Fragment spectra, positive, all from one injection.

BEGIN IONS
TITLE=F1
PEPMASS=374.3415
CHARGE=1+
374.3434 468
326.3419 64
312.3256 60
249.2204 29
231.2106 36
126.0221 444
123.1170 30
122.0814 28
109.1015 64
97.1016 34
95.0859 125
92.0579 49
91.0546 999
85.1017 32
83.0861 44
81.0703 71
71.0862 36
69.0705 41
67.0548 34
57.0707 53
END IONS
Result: Ion formula C25H44NO+; adduct and structure open. Class: Fatty Acyls. (p = 1.00). RT = 13.9 min Energy setting: 30.
Annotated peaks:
  m/z 374.3434 precursor
  m/z 109.1015 C8H13+
  m/z 95.0859 C7H11+
  m/z 91.0546 C7H7+
  m/z 83.0861 C6H11+
  m/z 81.0703 C6H9+
  m/z 69.0705 C5H9+
  m/z 57.0707 C4H9+

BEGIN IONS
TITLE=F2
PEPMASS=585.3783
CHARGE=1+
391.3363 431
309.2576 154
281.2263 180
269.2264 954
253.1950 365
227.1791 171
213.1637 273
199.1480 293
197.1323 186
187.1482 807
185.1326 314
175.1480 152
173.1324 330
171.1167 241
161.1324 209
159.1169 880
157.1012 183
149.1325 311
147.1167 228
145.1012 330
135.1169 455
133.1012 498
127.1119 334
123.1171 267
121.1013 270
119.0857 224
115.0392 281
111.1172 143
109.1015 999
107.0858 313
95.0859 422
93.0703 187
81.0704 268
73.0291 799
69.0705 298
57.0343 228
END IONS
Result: Ion formula probably C35H53O7+. (p = 0.78). RT = 13.9 min Energy setting: 30.
Annotated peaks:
  m/z 391.3363 C29H43+
  m/z 309.2576 C23H33+
  m/z 281.2263 C21H29+
  m/z 269.2264 C20H29+
  m/z 253.1950 C19H25+
  m/z 227.1791 C17H23+
  m/z 213.1637 C16H21+
  m/z 199.1480 C15H19+
  m/z 197.1323 C15H17+
  m/z 187.1482 C14H19+
  m/z 185.1326 C14H17+
  m/z 175.1480 C13H19+
  m/z 173.1324 C13H17+
  m/z 171.1167 C13H15+
  m/z 161.1324 C12H17+
  m/z 159.1169 C12H15+
  m/z 157.1012 C12H13+
  m/z 149.1325 C11H17+
  m/z 147.1167 C11H15+
  m/z 145.1012 C11H13+
  m/z 135.1169 C10H15+
  m/z 133.1012 C10H13+
  m/z 127.1119 C8H15O+
  m/z 123.1171 C9H15+
  m/z 121.1013 C9H13+
  m/z 119.0857 C9H11+
  m/z 115.0392 C5H7O3+
  m/z 111.1172 C8H15+
  m/z 109.1015 C8H13+
  m/z 107.0858 C8H11+
  m/z 95.0859 C7H11+
  m/z 93.0703 C7H9+
  m/z 81.0704 C6H9+
  m/z 73.0291 C3H5O2+
  m/z 69.0705 C5H9+
  m/z 57.0343 C3H5O+

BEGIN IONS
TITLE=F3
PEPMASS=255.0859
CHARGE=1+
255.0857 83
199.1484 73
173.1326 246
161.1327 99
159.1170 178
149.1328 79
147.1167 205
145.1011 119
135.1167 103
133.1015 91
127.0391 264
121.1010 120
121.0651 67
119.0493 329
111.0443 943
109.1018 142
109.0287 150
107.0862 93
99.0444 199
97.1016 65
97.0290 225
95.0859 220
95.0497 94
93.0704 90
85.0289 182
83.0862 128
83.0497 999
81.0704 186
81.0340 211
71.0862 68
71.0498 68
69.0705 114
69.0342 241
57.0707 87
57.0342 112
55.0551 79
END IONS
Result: Ion formula C12H15O6+; adduct and structure open. (p = 0.96). RT = 13.9 min Energy setting: 30.
Annotated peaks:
  m/z 255.0857 precursor
  m/z 133.1015 C10H13+
  m/z 127.0391 C6H7O3+
  m/z 121.1010 C9H13+
  m/z 121.0651 C8H9O+
  m/z 119.0493 C8H7O+
  m/z 111.0443 C6H7O2+
  m/z 109.1018 C8H13+
  m/z 109.0287 C6H5O2+
  m/z 107.0862 C8H11+
  m/z 99.0444 C5H7O2+
  m/z 97.0290 C5H5O2+
  m/z 95.0859 C7H11+
  m/z 95.0497 C6H7O+
  m/z 93.0704 C7H9+
  m/z 85.0289 C4H5O2+
  m/z 83.0862 C6H11+
  m/z 83.0497 C5H7O+
  m/z 81.0704 C6H9+
  m/z 81.0340 C5H5O+
  m/z 71.0862 C5H11+
  m/z 71.0498 C4H7O+
  m/z 69.0705 C5H9+
  m/z 69.0342 C4H5O+
  m/z 57.0707 C4H9+
  m/z 57.0342 C3H5O+
  m/z 55.0551 C4H7+

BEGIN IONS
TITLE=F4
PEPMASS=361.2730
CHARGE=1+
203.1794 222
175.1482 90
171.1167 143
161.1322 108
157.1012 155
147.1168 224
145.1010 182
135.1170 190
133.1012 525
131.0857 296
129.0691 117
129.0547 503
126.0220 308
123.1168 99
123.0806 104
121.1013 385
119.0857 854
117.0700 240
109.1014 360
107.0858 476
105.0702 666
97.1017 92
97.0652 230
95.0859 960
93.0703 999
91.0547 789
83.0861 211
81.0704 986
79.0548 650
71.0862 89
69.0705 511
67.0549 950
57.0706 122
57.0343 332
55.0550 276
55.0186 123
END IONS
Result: Ion formula C23H37O3+; adduct and structure open. (p = 1.00). RT = 14.0 min Energy setting: 30.
Annotated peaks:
  m/z 203.1794 C15H23+
  m/z 175.1482 C13H19+
  m/z 171.1167 C13H15+
  m/z 161.1322 C12H17+
  m/z 157.1012 C12H13+
  m/z 147.1168 C11H15+
  m/z 145.1010 C11H13+
  m/z 135.1170 C10H15+
  m/z 133.1012 C10H13+
  m/z 131.0857 C10H11+
  m/z 129.0547 C6H9O3+
  m/z 123.1168 C9H15+
  m/z 123.0806 C8H11O+
  m/z 121.1013 C9H13+
  m/z 119.0857 C9H11+
  m/z 117.0700 C9H9+
  m/z 109.1014 C8H13+
  m/z 107.0858 C8H11+
  m/z 105.0702 C8H9+
  m/z 97.1017 C7H13+
  m/z 97.0652 C6H9O+
  m/z 95.0859 C7H11+
  m/z 93.0703 C7H9+
  m/z 91.0547 C7H7+
  m/z 83.0861 C6H11+
  m/z 81.0704 C6H9+
  m/z 79.0548 C6H7+
  m/z 71.0862 C5H11+
  m/z 69.0705 C5H9+
  m/z 67.0549 C5H7+
  m/z 57.0706 C4H9+
  m/z 57.0343 C3H5O+
  m/z 55.0550 C4H7+
  m/z 55.0186 C3H3O+

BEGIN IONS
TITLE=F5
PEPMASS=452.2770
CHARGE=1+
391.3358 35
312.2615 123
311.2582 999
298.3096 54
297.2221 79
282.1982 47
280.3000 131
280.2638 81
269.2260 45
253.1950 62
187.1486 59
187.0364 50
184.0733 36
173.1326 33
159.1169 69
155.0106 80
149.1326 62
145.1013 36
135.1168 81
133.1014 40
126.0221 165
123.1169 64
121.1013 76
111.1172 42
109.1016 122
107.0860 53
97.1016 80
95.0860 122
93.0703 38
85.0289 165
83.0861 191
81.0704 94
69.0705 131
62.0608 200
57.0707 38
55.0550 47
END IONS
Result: [M+H]+ of LPE 16:1, C21H42NO7P (rule-based lipid annotation). RT = 13.8 min Energy setting: 30.
Annotated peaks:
  m/z 311.2582 C19H35O3+
  m/z 280.3000 C19H38N+
  m/z 280.2638 C18H34NO+
  m/z 269.2260 C20H29+
  m/z 253.1950 C19H25+
  m/z 187.1486 C14H19+
  m/z 187.0364 C4H12O6P+
  m/z 159.1169 C12H15+
  m/z 155.0106 C3H8O5P+
  m/z 149.1326 C11H17+
  m/z 135.1168 C10H15+
  m/z 133.1014 C10H13+
  m/z 123.1169 C9H15+
  m/z 121.1013 C9H13+
  m/z 111.1172 C8H15+
  m/z 109.1016 C8H13+
  m/z 107.0860 C8H11+
  m/z 97.1016 C7H13+
  m/z 95.0860 C7H11+
  m/z 85.0289 C4H5O2+
  m/z 83.0861 C6H11+
  m/z 81.0704 C6H9+
  m/z 69.0705 C5H9+
  m/z 62.0608 C2H8NO+
  m/z 55.0550 C4H7+

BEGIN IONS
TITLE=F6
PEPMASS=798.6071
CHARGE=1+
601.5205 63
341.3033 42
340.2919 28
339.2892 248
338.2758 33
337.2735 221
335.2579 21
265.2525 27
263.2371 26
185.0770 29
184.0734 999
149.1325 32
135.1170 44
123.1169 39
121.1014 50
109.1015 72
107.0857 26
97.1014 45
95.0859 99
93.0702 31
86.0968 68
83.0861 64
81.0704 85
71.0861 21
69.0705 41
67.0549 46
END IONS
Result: monogalactosyldiacylglycerol; MGDG 18:1_18:2; C45H80O10; [M+NH4]+. Chain lengths come from the fragments; sn-positions and double-bond positions are open. RT = 13.8 min Energy setting: 30.
Annotated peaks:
  m/z 601.5205 C39H69O4+
  m/z 339.2892 C21H39O3+
  m/z 337.2735 C21H37O3+
  m/z 135.1170 C10H15+
  m/z 121.1014 C9H13+
  m/z 109.1015 C8H13+
  m/z 97.1014 C7H13+
  m/z 95.0859 C7H11+
  m/z 83.0861 C6H11+
  m/z 81.0704 C6H9+
  m/z 69.0705 C5H9+
  m/z 67.0549 C5H7+

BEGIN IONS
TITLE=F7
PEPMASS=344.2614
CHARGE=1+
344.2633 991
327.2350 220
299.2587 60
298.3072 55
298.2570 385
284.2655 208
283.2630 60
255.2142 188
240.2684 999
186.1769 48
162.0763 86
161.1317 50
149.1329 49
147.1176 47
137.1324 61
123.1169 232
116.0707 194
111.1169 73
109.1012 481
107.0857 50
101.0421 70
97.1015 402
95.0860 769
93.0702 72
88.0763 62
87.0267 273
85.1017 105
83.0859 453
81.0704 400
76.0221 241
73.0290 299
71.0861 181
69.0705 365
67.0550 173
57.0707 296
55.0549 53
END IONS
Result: Ion C19H38NO2S+, likely [M+H]+ of C19H37NO2S; structure open. Class: Carboxylic acids and derivatives. (p = 0.93). RT = 13.9 min Energy setting: 30.
Annotated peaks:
  m/z 344.2633 precursor
  m/z 327.2350 C19H35O2S+ (NH3 lost)
  m/z 298.2570 C18H36NS+ (CH2O2 lost)
  m/z 283.2630 C18H35O2+ (CH3NS lost)
  m/z 255.2142 C16H31S+ (C3H7NO2 lost)
  m/z 240.2684 C16H34N+
  m/z 149.1329 C11H17+
  m/z 147.1176 C11H15+
  m/z 137.1324 C10H17+
  m/z 123.1169 C9H15+
  m/z 116.0707 C5H10NO2+
  m/z 111.1169 C8H15+
  m/z 109.1012 C8H13+
  m/z 107.0857 C8H11+
  m/z 101.0421 C5H9S+
  m/z 97.1015 C7H13+
  m/z 95.0860 C7H11+
  m/z 93.0702 C7H9+
  m/z 88.0763 C4H10NO+
  m/z 87.0267 C4H7S+
  m/z 85.1017 C6H13+
  m/z 83.0859 C6H11+
  m/z 81.0704 C6H9+
  m/z 76.0221 C2H6NS+
  m/z 73.0290 C3H5O2+
  m/z 71.0861 C5H11+
  m/z 69.0705 C5H9+
  m/z 67.0550 C5H7+
  m/z 57.0707 C4H9+
  m/z 55.0549 C4H7+
Ranked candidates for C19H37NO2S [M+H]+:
  CCCCCCCCCCCCCCCC1NC(C(=O)O)CS1 (in silico) 21%
  something else 79%

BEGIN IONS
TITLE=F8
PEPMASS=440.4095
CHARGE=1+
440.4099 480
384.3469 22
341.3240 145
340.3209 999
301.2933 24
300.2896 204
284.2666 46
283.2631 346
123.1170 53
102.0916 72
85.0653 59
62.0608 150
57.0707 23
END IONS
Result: Ion C27H54NO3+, likely [M+H]+ of C27H53NO3; structure open. Class: Fatty Acyls. (p = 0.97). RT = 13.8 min Energy setting: 30.
Annotated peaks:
  m/z 440.4099 precursor
  m/z 340.3209 C21H42NO2+
  m/z 300.2896 C18H38NO2+
  m/z 283.2631 C18H35O2+
  m/z 123.1170 C9H15+
  m/z 102.0916 C5H12NO+
  m/z 85.0653 C5H9O+
  m/z 62.0608 C2H8NO+
Ranked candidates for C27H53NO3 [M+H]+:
  CCCCCCCCCCCCCCCC(=O)OCCN1C(C)(C)CC(O)CC1(C)C (in silico) 20%
  something else 80%

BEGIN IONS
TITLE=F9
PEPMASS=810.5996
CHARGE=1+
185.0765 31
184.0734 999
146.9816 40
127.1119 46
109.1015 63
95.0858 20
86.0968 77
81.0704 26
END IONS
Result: Ion C46H85NO8P+, likely [M+H]+ of C46H84NO8P; structure open. Class: Glycerophospholipids. (p = 0.91). RT = 13.8 min Energy setting: 30.
Annotated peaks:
  m/z 184.0734 C5H15NO4P+
  m/z 127.1119 C8H15O+
  m/z 109.1015 C8H13+
  m/z 86.0968 C5H12N+

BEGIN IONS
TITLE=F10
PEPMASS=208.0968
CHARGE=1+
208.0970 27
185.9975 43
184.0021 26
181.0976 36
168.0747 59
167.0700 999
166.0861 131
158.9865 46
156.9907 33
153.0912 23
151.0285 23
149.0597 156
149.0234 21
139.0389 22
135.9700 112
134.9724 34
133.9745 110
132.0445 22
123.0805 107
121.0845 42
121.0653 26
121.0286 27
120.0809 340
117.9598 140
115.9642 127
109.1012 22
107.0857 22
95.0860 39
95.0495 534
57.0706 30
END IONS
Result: Ion formula C11H14NO3+; adduct and structure open. (p = 0.98). RT = 14.0 min Energy setting: 30.
Annotated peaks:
  m/z 208.0970 precursor
  m/z 167.0700 C9H11O3+ (C2H3N lost)
  m/z 166.0861 C9H12NO2+ (C2H2O lost)
  m/z 149.0597 C9H9O2+ (C2H5NO lost)
  m/z 123.0805 C8H11O+ (C3H3NO2 lost)
  m/z 120.0809 C8H10N+ (C3H4O3 lost)
  m/z 95.0495 C6H7O+

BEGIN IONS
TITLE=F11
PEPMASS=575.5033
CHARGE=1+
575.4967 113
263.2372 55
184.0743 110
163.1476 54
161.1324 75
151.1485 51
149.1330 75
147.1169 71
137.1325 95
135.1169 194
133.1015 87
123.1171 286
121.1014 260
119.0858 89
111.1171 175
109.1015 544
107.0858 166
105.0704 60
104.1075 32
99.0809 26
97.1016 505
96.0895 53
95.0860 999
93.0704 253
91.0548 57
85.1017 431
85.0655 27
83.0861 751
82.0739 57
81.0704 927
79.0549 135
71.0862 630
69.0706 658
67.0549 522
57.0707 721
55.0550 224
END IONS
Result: Ion formula C37H67O4+; adduct and structure open. Class: Glycerolipids. (p = 1.00). RT = 13.8 min Energy setting: 30.
Annotated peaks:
  m/z 263.2372 C18H31O+
  m/z 184.0743 C9H12O4+•
  m/z 163.1476 C12H19+
  m/z 161.1324 C12H17+
  m/z 151.1485 C11H19+
  m/z 149.1330 C11H17+
  m/z 147.1169 C11H15+
  m/z 137.1325 C10H17+
  m/z 135.1169 C10H15+
  m/z 133.1015 C10H13+
  m/z 123.1171 C9H15+
  m/z 121.1014 C9H13+
  m/z 119.0858 C9H11+
  m/z 111.1171 C8H15+
  m/z 109.1015 C8H13+
  m/z 107.0858 C8H11+
  m/z 105.0704 C8H9+
  m/z 97.1016 C7H13+
  m/z 95.0860 C7H11+
  m/z 93.0704 C7H9+
  m/z 91.0548 C7H7+
  m/z 85.1017 C6H13+
  m/z 83.0861 C6H11+
  m/z 81.0704 C6H9+
  m/z 79.0549 C6H7+
  m/z 71.0862 C5H11+
  m/z 69.0706 C5H9+
  m/z 67.0549 C5H7+
  m/z 57.0707 C4H9+
  m/z 55.0550 C4H7+

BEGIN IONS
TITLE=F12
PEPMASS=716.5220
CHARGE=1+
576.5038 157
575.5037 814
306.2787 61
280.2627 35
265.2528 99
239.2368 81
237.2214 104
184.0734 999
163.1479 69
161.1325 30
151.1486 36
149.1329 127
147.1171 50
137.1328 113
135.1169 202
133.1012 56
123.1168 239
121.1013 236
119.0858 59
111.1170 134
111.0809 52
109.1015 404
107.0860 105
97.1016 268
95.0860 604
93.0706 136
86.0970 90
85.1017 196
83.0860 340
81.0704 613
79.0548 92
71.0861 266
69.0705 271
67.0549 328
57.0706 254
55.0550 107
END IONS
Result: Ion formula C39H75NO8P+; adduct and structure open. Class: Glycerophospholipids. (p = 1.00). RT = 13.8 min Energy setting: 30.
Annotated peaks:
  m/z 575.5037 C37H67O4+
  m/z 265.2528 C18H33O+
  m/z 239.2368 C16H31O+
  m/z 237.2214 C16H29O+
  m/z 184.0734 C5H15NO4P+
  m/z 163.1479 C12H19+
  m/z 149.1329 C11H17+
  m/z 147.1171 C11H15+
  m/z 137.1328 C10H17+
  m/z 135.1169 C10H15+
  m/z 133.1012 C10H13+
  m/z 123.1168 C9H15+
  m/z 121.1013 C9H13+
  m/z 119.0858 C9H11+
  m/z 111.1170 C8H15+
  m/z 111.0809 C7H11O+
  m/z 109.1015 C8H13+
  m/z 107.0860 C8H11+
  m/z 97.1016 C7H13+
  m/z 95.0860 C7H11+
  m/z 93.0706 C7H9+
  m/z 86.0970 C5H12N+
  m/z 85.1017 C6H13+
  m/z 83.0860 C6H11+
  m/z 81.0704 C6H9+
  m/z 79.0548 C6H7+
  m/z 71.0861 C5H11+
  m/z 69.0705 C5H9+
  m/z 67.0549 C5H7+
  m/z 57.0706 C4H9+
  m/z 55.0550 C4H7+

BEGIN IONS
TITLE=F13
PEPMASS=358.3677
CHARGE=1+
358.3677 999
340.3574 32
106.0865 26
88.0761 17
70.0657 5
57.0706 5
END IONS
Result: Ion formula C22H48NO2+; adduct and structure open. (p = 1.00). RT = 13.8 min Energy setting: 30.
Annotated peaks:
  m/z 358.3677 precursor
  m/z 340.3574 C22H46NO+ (H2O lost)
  m/z 57.0706 C4H9+

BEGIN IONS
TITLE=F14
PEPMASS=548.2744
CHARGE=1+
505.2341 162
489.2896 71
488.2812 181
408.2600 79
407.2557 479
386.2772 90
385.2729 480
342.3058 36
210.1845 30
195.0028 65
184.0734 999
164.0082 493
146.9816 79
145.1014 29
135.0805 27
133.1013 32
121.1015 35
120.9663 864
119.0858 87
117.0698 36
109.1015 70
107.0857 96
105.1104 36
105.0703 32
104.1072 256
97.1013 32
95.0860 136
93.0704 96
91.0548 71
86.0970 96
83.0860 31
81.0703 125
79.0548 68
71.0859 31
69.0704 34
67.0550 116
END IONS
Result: Ion formula C27H44NNaO7P+; adduct and structure open. Class: Glycerophospholipids. (p = 0.99). RT = 13.9 min Energy setting: 30.
Annotated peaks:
  m/z 505.2341 C25H39NaO7P+ (C2H5N lost)
  m/z 407.2557 C25H36NaO3+
  m/z 195.0028 C3H9NaO6P+
  m/z 164.0082 C2H8NNaO4P+
  m/z 146.9816 C2H5NaO4P+
  m/z 119.0858 C9H11+
  m/z 109.1015 C8H13+
  m/z 107.0857 C8H11+
  m/z 104.1072 C5H14NO+
  m/z 95.0860 C7H11+
  m/z 93.0704 C7H9+
  m/z 91.0548 C7H7+
  m/z 86.0970 C5H12N+
  m/z 81.0703 C6H9+
  m/z 79.0548 C6H7+
  m/z 67.0550 C5H7+

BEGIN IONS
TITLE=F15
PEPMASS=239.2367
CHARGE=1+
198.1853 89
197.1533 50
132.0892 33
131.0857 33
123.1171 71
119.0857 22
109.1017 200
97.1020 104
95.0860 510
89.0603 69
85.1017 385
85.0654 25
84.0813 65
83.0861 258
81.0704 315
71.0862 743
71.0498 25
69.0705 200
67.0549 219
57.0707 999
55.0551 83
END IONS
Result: Ion formula C16H31O+; adduct and structure open. Class: Fatty Acyls. (p = 1.00). RT = 13.8 min Energy setting: 30.
Annotated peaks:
  m/z 123.1171 C9H15+
  m/z 109.1017 C8H13+
  m/z 97.1020 C7H13+
  m/z 95.0860 C7H11+
  m/z 85.1017 C6H13+
  m/z 83.0861 C6H11+
  m/z 81.0704 C6H9+
  m/z 71.0862 C5H11+
  m/z 69.0705 C5H9+
  m/z 67.0549 C5H7+
  m/z 57.0707 C4H9+
  m/z 55.0551 C4H7+

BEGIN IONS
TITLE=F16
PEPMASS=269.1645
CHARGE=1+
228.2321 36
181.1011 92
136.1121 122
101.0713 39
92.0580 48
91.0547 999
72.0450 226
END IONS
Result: Ion C17H21N2O+, likely [M+H]+ of C17H20N2O; structure open. Class: Benzene and substituted derivatives. (p = 0.91). RT = 13.8 min Energy setting: 30.
Annotated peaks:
  m/z 181.1011 C14H13+ (C3H8N2O lost)
  m/z 136.1121 C9H14N+
  m/z 91.0547 C7H7+
  m/z 72.0450 C3H6NO+
Ranked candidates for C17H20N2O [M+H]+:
  1,1-dibenzyl-3,3-dimethylurea, CN(C)C(=O)N(Cc1ccccc1)Cc1ccccc1 48%
  something else 52%

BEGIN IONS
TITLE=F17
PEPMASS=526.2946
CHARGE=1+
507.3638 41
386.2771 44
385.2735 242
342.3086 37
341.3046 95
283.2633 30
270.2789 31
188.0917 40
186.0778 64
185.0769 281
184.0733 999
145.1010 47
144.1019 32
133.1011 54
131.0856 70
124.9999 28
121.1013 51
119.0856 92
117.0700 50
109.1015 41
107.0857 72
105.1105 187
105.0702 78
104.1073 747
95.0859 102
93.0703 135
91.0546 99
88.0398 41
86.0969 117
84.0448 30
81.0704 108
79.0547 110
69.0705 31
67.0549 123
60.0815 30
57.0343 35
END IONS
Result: Ion formula C27H45NO7P+; adduct and structure open. Class: Glycerophospholipids. (p = 0.96). RT = 13.8 min Energy setting: 30.
Annotated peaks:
  m/z 385.2735 C25H37O3+
  m/z 184.0733 C5H15NO4P+
  m/z 145.1010 C11H13+
  m/z 133.1011 C10H13+
  m/z 131.0856 C10H11+
  m/z 121.1013 C9H13+
  m/z 119.0856 C9H11+
  m/z 117.0700 C9H9+
  m/z 109.1015 C8H13+
  m/z 107.0857 C8H11+
  m/z 105.0702 C8H9+
  m/z 104.1073 C5H14NO+
  m/z 95.0859 C7H11+
  m/z 93.0703 C7H9+
  m/z 91.0546 C7H7+
  m/z 88.0398 C3H6NO2+
  m/z 86.0969 C5H12N+
  m/z 81.0704 C6H9+
  m/z 79.0547 C6H7+
  m/z 67.0549 C5H7+

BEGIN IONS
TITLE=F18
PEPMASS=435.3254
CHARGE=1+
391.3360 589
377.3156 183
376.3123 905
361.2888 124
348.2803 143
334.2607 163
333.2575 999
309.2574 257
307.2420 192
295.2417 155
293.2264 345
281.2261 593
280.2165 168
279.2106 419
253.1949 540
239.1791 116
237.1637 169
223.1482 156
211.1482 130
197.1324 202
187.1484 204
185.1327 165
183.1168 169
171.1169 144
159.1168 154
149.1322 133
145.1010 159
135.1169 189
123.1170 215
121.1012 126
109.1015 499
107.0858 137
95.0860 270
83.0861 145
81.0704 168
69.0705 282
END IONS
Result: Ion formula probably C30H43O2+. (p = 0.59). RT = 13.9 min Energy setting: 30.
Annotated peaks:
  m/z 391.3360 C29H43+ (CO2 lost)
  m/z 376.3123 C28H40+•
  m/z 361.2888 C27H37+ (C3H6O2 lost)
  m/z 333.2575 C25H33+
  m/z 309.2574 C23H33+
  m/z 307.2420 C23H31+
  m/z 295.2417 C22H31+
  m/z 293.2264 C22H29+
  m/z 281.2261 C21H29+
  m/z 279.2106 C21H27+
  m/z 253.1949 C19H25+
  m/z 239.1791 C18H23+
  m/z 237.1637 C18H21+
  m/z 223.1482 C17H19+
  m/z 211.1482 C16H19+
  m/z 197.1324 C15H17+
  m/z 187.1484 C14H19+
  m/z 185.1327 C14H17+
  m/z 183.1168 C14H15+
  m/z 171.1169 C13H15+
  m/z 159.1168 C12H15+
  m/z 149.1322 C11H17+
  m/z 145.1010 C11H13+
  m/z 135.1169 C10H15+
  m/z 123.1170 C9H15+
  m/z 121.1012 C9H13+
  m/z 109.1015 C8H13+
  m/z 107.0858 C8H11+
  m/z 95.0860 C7H11+
  m/z 83.0861 C6H11+
  m/z 81.0704 C6H9+
  m/z 69.0705 C5H9+

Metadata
Source: Mus musculus
MS platform: Thermo Q Exactive Orbitrap
Time: day 21 after surgery
Material: kidney
Treatment: sham surgery
Method: positive mode
Strain: C57BL/6
Sample: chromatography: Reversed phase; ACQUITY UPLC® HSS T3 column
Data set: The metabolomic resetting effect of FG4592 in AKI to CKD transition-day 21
